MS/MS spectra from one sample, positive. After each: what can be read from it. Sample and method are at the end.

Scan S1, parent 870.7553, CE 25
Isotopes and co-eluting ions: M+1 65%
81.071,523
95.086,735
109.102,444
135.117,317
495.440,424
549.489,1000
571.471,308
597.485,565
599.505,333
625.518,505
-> Level 3: TG 52:5 | C55H96O6 | [M+NH4]+. It comes off at 15.8 min.
Peak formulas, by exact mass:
- 81.071 C6H9+
- 95.086 C7H11+
- 109.102 C8H13+
- 135.117 C10H15+
- 549.489 C35H65O4+
- 599.505 C39H67O4+

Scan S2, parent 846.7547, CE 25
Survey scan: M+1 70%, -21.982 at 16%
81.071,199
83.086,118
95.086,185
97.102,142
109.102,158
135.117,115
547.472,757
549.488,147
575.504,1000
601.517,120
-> Lipid: TG 50:3 (C53H96O6, [M+NH4]+). It comes off at 15.9 min.
Peak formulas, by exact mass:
- 81.071 C6H9+
- 83.086 C6H11+
- 95.086 C7H11+
- 97.102 C7H13+
- 109.102 C8H13+
- 135.117 C10H15+

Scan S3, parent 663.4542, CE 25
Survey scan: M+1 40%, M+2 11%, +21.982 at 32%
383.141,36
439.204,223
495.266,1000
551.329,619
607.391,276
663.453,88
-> Neutral formula C42H63O4P ([M+H]+); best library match Tris(2,4-di-tert-butylphenyl)phosphate, SMILES CC(C)(C)c1ccc(OP(=O)(Oc2ccc(C(C)(C)C)cc2C(C)(C)C)Oc2ccc(C(C)(C)C)cc2C(C)(C)C)c(C(C)(C)C)c1. It comes off at 15.7 min.
Peak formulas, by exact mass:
- 383.141 C22H24O4P+
- 439.204 C26H32O4P+
- 551.329 C34H48O4P+ (loss of C8H16)
- 663.453 C42H64O4P+ precursor

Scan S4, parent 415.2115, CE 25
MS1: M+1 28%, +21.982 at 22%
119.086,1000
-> Composition C24H31O6+; not identified further. It comes off at 15.8 min.
Peak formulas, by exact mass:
- 119.086 C9H11+
Structure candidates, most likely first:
- 0.25 Dimethyldibenzylidene sorbitol, Cc1ccc(C2OC3COC(c4ccc(C)c(C)c4)OC3C(C(O)CO)O2)cc1C as [M+H]+
- 0.06 CCc1ccc(C2OC3COC(c4ccc(CC)cc4)OC3C(C(O)CO)O2)cc1 as [M+H]+
- 0.06 Schizandrin, COc1cc2c(c(OC)c1OC)-c1c(cc(OC)c(OC)c1OC)CC(C)(O)C(C)C2 as [M+H-H2O]+
- 0.63 other

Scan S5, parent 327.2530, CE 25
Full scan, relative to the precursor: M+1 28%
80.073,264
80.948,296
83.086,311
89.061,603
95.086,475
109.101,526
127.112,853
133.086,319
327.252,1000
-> Unknown. It comes off at 15.0 min.

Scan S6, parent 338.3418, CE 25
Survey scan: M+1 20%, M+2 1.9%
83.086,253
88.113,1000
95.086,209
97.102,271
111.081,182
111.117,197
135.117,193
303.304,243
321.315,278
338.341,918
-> C22H44NO+ fits the precursor and fragments; [M+H]+ of C22H43NO. Structure not assigned. It comes off at 15.2 min.
Peak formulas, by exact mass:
- 83.086 C6H11+
- 88.113 C5H14N+
- 95.086 C7H11+
- 97.102 C7H13+
- 111.081 C7H11O+
- 111.117 C8H15+
- 135.117 C10H15+
- 338.341 C22H44NO+ precursor

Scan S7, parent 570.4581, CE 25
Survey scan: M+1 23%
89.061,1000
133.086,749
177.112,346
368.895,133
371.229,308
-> Likely formula C29H60O9 ([M+NH4]+, ion C29H64NO9+). It comes off at 15.3 min.
Peak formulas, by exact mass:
- 89.061 C4H9O2+
- 133.086 C6H13O3+
- 177.112 C8H17O4+
- 371.229 C16H35O9+ (loss of C13H29N)
Structure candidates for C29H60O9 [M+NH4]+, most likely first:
- 0.26 CCCCCCCCCCCC(C)OCCOCCOCCOCCOCCOCCOCCOCCO
- 0.14 CCCCCCCCCCCCCOCCOCCOCCOCCOCCOCCOCCOCCO
- 0.04 CCCCCCCCCCC(CC)OCCOCCOCCOCCOCCOCCOCCOCCO (in silico)
- 0.03 CCCCCCC(CCCCCC)OCCOCCOCCOCCOCCOCCOCCOCCO (in silico)
- 0.53 other

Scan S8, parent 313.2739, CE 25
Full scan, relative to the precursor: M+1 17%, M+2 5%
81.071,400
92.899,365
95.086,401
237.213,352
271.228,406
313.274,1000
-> Composition C19H37O3+; not identified further. It comes off at 15.3 min.
Peak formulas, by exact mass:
- 81.071 C6H9+
- 95.086 C7H11+
- 271.228 C16H31O3+ (loss of C3H6)
- 313.274 C19H37O3+ precursor

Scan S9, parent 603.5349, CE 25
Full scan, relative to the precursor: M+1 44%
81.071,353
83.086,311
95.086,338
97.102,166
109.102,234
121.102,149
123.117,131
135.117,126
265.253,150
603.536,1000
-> Composition C39H71O4+; not identified further. Class: Glycerolipids. It comes off at 15.8 min.
Peak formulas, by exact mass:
- 81.071 C6H9+
- 83.086 C6H11+
- 95.086 C7H11+
- 97.102 C7H13+
- 109.102 C8H13+
- 121.102 C9H13+
- 123.117 C9H15+
- 135.117 C10H15+
- 603.536 C39H71O4+ precursor

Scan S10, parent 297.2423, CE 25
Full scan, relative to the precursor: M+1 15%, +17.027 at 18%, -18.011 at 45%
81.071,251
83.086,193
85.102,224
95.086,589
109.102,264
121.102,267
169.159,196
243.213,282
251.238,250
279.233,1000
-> Composition C18H33O3+; not identified further. It comes off at 15.9 min.
Peak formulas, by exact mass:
- 81.071 C6H9+
- 83.086 C6H11+
- 85.102 C6H13+
- 95.086 C7H11+
- 109.102 C8H13+ (loss of C10H20O3)
- 121.102 C9H13+ (loss of C9H20O3)
- 169.159 C11H21O+ (loss of C7H12O2)
- 243.213 C18H27+ (loss of 3 H2O)
- 251.238 C17H31O+ (loss of CH2O2)
- 279.233 C18H31O2+ (loss of H2O)

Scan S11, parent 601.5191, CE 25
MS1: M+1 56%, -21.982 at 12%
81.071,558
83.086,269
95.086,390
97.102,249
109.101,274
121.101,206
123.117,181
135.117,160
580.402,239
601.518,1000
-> Composition C39H69O4+; not identified further. It comes off at 15.9 min.
Peak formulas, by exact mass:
- 81.071 C6H9+
- 83.086 C6H11+
- 95.086 C7H11+
- 97.102 C7H13+
- 109.101 C8H13+
- 121.101 C9H13+
- 123.117 C9H15+
- 135.117 C10H15+
- 601.518 C39H69O4+ precursor

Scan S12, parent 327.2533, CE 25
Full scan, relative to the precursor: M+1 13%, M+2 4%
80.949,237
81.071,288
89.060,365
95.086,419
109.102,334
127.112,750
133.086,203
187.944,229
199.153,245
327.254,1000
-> Composition C19H35O4+; not identified further. It comes off at 15.3 min.
Peak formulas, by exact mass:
- 81.071 C6H9+
- 95.086 C7H11+
- 109.102 C8H13+
- 127.112 C8H15O+
- 327.254 C19H35O4+ precursor

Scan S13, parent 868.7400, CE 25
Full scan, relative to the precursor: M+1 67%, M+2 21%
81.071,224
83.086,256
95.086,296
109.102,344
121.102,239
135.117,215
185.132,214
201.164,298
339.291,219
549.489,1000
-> Likely formula C55H94O6 ([M+NH4]+, ion C55H98NO6+). Class: Glycerolipids. It comes off at 15.5 min.
Peak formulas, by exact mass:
- 81.071 C6H9+
- 83.086 C6H11+
- 95.086 C7H11+
- 109.102 C8H13+
- 121.102 C9H13+
- 135.117 C10H15+
- 185.132 C14H17+
- 201.164 C15H21+
- 339.291 C21H39O3+
- 549.489 C35H65O4+

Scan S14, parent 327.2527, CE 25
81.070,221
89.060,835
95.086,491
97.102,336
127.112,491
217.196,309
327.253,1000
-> Likely formula C19H34O4 ([M+H]+, ion C19H35O4+). It comes off at 16.0 min.
Peak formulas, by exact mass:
- 81.070 C6H9+
- 95.086 C7H11+
- 97.102 C7H13+
- 127.112 C8H15O+
- 217.196 C16H25+ (loss of C3H10O4)
- 327.253 C19H35O4+ precursor

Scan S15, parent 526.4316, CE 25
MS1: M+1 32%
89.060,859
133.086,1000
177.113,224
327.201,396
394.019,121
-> Likely formula C27H56O8 ([M+NH4]+, ion C27H60NO8+). Class: Organooxygen compounds. It comes off at 15.1 min.
Structure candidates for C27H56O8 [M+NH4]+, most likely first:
- 0.19 CCCCCCCCCCCCCOCCOCCOCCOCCOCCOCCOCCO
- 0.10 CCCCCCCCCCCC(C)OCCOCCOCCOCCOCCOCCOCCO (in silico)
- 0.71 other

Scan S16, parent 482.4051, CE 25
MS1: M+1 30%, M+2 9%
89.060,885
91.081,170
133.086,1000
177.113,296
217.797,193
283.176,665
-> Likely formula C25H52O7 ([M+NH4]+, ion C25H56NO7+). It comes off at 15.1 min.
Peak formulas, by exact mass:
- 283.176 C12H27O7+ (loss of C13H29N)
Structure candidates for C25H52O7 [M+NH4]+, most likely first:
- 0.28 CCCCCCCCCCCCCOCCOCCOCCOCCOCCOCCO
- 0.06 CCCCCCCCCCCC(C)OCCOCCOCCOCCOCCOCCO (in silico)
- 0.66 other

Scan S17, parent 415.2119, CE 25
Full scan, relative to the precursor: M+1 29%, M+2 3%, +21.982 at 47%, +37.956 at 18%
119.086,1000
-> Composition C24H31O6+; not identified further. It comes off at 14.9 min.
Peak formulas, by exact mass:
- 119.086 C9H11+
Structure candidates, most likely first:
- 0.30 Schizandrin, COc1cc2c(c(OC)c1OC)-c1c(cc(OC)c(OC)c1OC)CC(C)(O)C(C)C2 as [M+H-H2O]+
- 0.03 CCc1ccc(C2OC3COC(c4ccc(CC)cc4)OC3C(C(O)CO)O2)cc1 as [M+H]+
- 0.03 Dimethyldibenzylidene sorbitol, Cc1ccc(C2OC3COC(c4ccc(C)c(C)c4)OC3C(C(O)CO)O2)cc1C as [M+H]+
- 0.64 other

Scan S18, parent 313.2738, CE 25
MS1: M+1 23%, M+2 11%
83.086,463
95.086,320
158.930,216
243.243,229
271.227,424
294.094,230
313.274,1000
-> Composition C19H37O3+; not identified further. It comes off at 15.0 min.
Peak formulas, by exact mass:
- 83.086 C6H11+
- 95.086 C7H11+
- 271.227 C16H31O3+ (loss of C3H6)
- 313.274 C19H37O3+ precursor

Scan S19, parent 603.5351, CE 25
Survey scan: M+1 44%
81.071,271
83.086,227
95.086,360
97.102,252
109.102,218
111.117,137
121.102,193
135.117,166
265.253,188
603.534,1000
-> Composition C39H71O4+; not identified further. Class: Glycerolipids. It comes off at 15.9 min.
Peak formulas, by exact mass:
- 81.071 C6H9+
- 83.086 C6H11+
- 95.086 C7H11+
- 97.102 C7H13+
- 109.102 C8H13+
- 111.117 C8H15+
- 121.102 C9H13+
- 135.117 C10H15+
- 603.534 C39H71O4+ precursor

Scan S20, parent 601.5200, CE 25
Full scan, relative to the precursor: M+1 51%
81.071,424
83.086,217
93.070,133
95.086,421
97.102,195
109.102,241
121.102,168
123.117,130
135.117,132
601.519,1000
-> Likely formula C39H70O5 ([M+H-H2O]+, ion C39H69O4+). Class: Glycerolipids. It comes off at 15.5 min.
Peak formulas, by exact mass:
- 81.071 C6H9+
- 83.086 C6H11+
- 93.070 C7H9+
- 95.086 C7H11+
- 97.102 C7H13+
- 109.102 C8H13+
- 121.102 C9H13+
- 123.117 C9H15+
- 135.117 C10H15+
- 601.519 C39H69O4+ precursor

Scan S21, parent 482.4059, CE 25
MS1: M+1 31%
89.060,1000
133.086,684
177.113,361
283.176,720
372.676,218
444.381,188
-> Likely formula C25H52O7 ([M+NH4]+, ion C25H56NO7+). Class: Organooxygen compounds. It comes off at 15.3 min.
Peak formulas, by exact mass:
- 283.176 C12H27O7+ (loss of C13H29N)
Structure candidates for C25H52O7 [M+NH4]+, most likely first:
- 0.28 CCCCCCCCCCCCCOCCOCCOCCOCCOCCOCCO
- 0.06 CCCCCCCCCCCC(C)OCCOCCOCCOCCOCCOCCO (in silico)
- 0.66 other

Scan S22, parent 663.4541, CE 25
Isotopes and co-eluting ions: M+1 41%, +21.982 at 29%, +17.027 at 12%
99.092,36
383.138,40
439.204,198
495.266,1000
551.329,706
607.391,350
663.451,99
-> C42H63O4P, seen as [M+H]+. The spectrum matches Tris(2,4-di-tert-butylphenyl)phosphate, CC(C)(C)c1ccc(OP(=O)(Oc2ccc(C(C)(C)C)cc2C(C)(C)C)Oc2ccc(C(C)(C)C)cc2C(C)(C)C)c(C(C)(C)C)c1 (MSI level 2). Class: Organic acids and derivatives / Organic phosphoric acids and derivatives. It comes off at 15.4 min.
Peak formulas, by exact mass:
- 551.329 C34H48O4P+ (loss of C8H16)
- 663.451 C42H64O4P+ precursor

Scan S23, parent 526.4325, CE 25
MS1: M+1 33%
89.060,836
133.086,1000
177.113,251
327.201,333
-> Likely formula C27H56O8 ([M+NH4]+, ion C27H60NO8+). Class: Organooxygen compounds. It comes off at 15.3 min.
Structure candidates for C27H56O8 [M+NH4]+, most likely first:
- 0.19 CCCCCCCCCCCCCOCCOCCOCCOCCOCCOCCOCCO
- 0.10 CCCCCCCCCCCC(C)OCCOCCOCCOCCOCCOCCOCCO (in silico)
- 0.71 other

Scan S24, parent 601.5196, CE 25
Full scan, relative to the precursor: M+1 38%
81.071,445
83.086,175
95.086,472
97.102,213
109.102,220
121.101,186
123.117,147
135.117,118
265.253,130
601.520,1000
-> Likely formula C39H70O5 ([M+H-H2O]+, ion C39H69O4+). It comes off at 15.6 min.
Peak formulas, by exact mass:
- 81.071 C6H9+
- 83.086 C6H11+
- 95.086 C7H11+
- 97.102 C7H13+
- 109.102 C8H13+
- 121.101 C9H13+
- 123.117 C9H15+
- 135.117 C10H15+
- 601.520 C39H69O4+ precursor

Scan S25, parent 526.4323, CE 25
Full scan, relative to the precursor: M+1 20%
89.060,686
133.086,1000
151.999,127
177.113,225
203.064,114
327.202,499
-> Likely formula C27H56O8 ([M+NH4]+, ion C27H60NO8+). It comes off at 14.9 min.
Structure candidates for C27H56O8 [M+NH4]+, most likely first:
- 0.19 CCCCCCCCCCCCCOCCOCCOCCOCCOCCOCCOCCO
- 0.10 CCCCCCCCCCCC(C)OCCOCCOCCOCCOCCOCCOCCO (in silico)
- 0.71 other

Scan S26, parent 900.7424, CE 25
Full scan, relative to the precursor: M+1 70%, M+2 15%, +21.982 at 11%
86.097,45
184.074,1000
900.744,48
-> Likely formula C52H102NO8P ([M+H]+, ion C52H103NO8P+). Class: Glycerophospholipids. It comes off at 15.0 min.
Peak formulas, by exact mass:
- 86.097 C5H12N+
- 184.074 C5H15NO4P+
- 900.744 C52H103NO8P+ precursor

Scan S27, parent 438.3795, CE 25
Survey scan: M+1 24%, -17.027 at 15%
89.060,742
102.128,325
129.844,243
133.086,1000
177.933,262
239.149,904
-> Composition C23H52NO6+; not identified further. Class: Organooxygen compounds. It comes off at 14.9 min.

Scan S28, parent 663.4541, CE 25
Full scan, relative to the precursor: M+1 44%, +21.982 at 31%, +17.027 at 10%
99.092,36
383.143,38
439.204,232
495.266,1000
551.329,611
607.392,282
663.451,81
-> Neutral formula C42H63O4P ([M+H]+); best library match Tris(2,4-di-tert-butylphenyl)phosphate, SMILES CC(C)(C)c1ccc(OP(=O)(Oc2ccc(C(C)(C)C)cc2C(C)(C)C)Oc2ccc(C(C)(C)C)cc2C(C)(C)C)c(C(C)(C)C)c1. It comes off at 15.6 min.
Peak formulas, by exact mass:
- 383.143 C22H24O4P+
- 439.204 C26H32O4P+
- 551.329 C34H48O4P+ (loss of C8H16)
- 663.451 C42H64O4P+ precursor

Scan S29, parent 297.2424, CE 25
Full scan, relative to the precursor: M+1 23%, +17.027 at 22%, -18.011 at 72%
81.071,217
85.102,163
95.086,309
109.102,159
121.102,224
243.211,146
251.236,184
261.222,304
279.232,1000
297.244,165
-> Composition C18H33O3+; not identified further. It comes off at 15.8 min.
Peak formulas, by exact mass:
- 81.071 C6H9+
- 85.102 C6H13+
- 95.086 C7H11+
- 109.102 C8H13+ (loss of C10H20O3)
- 121.102 C9H13+ (loss of C9H20O3)
- 261.222 C18H29O+ (loss of 2 H2O)
- 279.232 C18H31O2+ (loss of H2O)
- 297.244 C18H33O3+ precursor

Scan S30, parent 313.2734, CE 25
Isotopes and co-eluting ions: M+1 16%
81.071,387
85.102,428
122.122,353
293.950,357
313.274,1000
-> Composition C19H37O3+; not identified further. It comes off at 15.1 min.
Peak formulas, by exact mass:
- 81.071 C6H9+
- 85.102 C6H13+
- 313.274 C19H37O3+ precursor

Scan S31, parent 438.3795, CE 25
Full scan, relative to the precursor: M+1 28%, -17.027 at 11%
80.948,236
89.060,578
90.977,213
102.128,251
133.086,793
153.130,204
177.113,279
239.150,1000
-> Composition C23H52NO6+; not identified further. Class: Organooxygen compounds. It comes off at 15.2 min.
Peak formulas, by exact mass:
- 239.150 C10H23O6+ (loss of C13H29N)

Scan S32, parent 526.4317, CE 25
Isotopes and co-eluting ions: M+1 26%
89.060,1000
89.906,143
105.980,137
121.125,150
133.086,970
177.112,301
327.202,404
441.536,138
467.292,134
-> Likely formula C27H56O8 ([M+NH4]+, ion C27H60NO8+). It comes off at 15.5 min.
Peak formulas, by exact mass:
- 327.202 C14H31O8+ (loss of C13H29N)
Structure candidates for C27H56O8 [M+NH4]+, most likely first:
- 0.19 CCCCCCCCCCCCCOCCOCCOCCOCCOCCOCCOCCO
- 0.10 CCCCCCCCCCCC(C)OCCOCCOCCOCCOCCOCCOCCO (in silico)
- 0.71 other

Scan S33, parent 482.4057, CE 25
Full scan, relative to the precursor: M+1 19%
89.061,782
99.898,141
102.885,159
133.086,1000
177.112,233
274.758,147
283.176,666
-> Likely formula C25H52O7 ([M+NH4]+, ion C25H56NO7+). Class: Organooxygen compounds. It comes off at 15.2 min.
Peak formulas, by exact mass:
- 283.176 C12H27O7+ (loss of C13H29N)
Structure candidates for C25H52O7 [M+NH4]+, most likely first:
- 0.28 CCCCCCCCCCCCCOCCOCCOCCOCCOCCOCCO
- 0.06 CCCCCCCCCCCC(C)OCCOCCOCCOCCOCCOCCO (in silico)
- 0.66 other

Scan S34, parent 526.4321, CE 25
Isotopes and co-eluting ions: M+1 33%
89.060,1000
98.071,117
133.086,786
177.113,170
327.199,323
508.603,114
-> Likely formula C27H56O8 ([M+NH4]+, ion C27H60NO8+). Class: Organooxygen compounds. It comes off at 15.0 min.
Structure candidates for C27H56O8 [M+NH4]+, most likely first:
- 0.19 CCCCCCCCCCCCCOCCOCCOCCOCCOCCOCCOCCO
- 0.10 CCCCCCCCCCCC(C)OCCOCCOCCOCCOCCOCCOCCO (in silico)
- 0.71 other

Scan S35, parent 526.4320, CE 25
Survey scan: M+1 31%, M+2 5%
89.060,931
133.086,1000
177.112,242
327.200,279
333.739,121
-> Likely formula C27H56O8 ([M+NH4]+, ion C27H60NO8+). Class: Organooxygen compounds. It comes off at 15.7 min.
Structure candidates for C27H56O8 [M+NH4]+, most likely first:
- 0.19 CCCCCCCCCCCCCOCCOCCOCCOCCOCCOCCOCCO
- 0.10 CCCCCCCCCCCC(C)OCCOCCOCCOCCOCCOCCOCCO (in silico)
- 0.71 other

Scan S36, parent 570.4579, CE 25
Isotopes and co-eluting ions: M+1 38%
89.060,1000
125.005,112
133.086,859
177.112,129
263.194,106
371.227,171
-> Likely formula C29H60O9 ([M+NH4]+, ion C29H64NO9+). Class: Organooxygen compounds. It comes off at 15.2 min.
Peak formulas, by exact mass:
- 89.060 C4H9O2+
- 133.086 C6H13O3+
Structure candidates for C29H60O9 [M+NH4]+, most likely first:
- 0.26 CCCCCCCCCCCC(C)OCCOCCOCCOCCOCCOCCOCCOCCO
- 0.14 CCCCCCCCCCCCCOCCOCCOCCOCCOCCOCCOCCOCCO
- 0.04 CCCCCCCCCCC(CC)OCCOCCOCCOCCOCCOCCOCCOCCO (in silico)
- 0.03 CCCCCCC(CCCCCC)OCCOCCOCCOCCOCCOCCOCCOCCO (in silico)
- 0.53 other

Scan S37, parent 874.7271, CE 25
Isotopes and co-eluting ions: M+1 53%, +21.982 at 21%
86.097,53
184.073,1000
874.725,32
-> Lipid: PC 42:0 (C50H100NO8P, [M+H]+). It comes off at 14.9 min.
Peak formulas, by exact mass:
- 86.097 C5H12N+
- 184.073 C5H15NO4P+
- 874.725 C50H101NO8P+ precursor

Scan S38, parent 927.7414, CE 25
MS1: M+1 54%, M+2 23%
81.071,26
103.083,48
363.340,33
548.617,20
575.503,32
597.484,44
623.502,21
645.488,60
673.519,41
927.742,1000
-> Likely formula C59H100O6 ([M+Na]+, ion C59H100NaO6+). It comes off at 15.9 min.
Peak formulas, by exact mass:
- 81.071 C6H9+
- 575.503 C35H68NaO4+
- 645.488 C41H66NaO4+
- 673.519 C43H70NaO4+
- 927.742 C59H100NaO6+ precursor

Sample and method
Organism or sample type: Homo sapiens
Acquired on: Thermo Q Exactive Orbitrap
Material: renal cancer cells
Genotype: STBD1 knockdown (shSTBD1)
Medium: DMEM with 10% fetal bovine serum
Extract: methanol-chloroform lipid extraction
Method: positive ion mode
Strain: RCC4
Title: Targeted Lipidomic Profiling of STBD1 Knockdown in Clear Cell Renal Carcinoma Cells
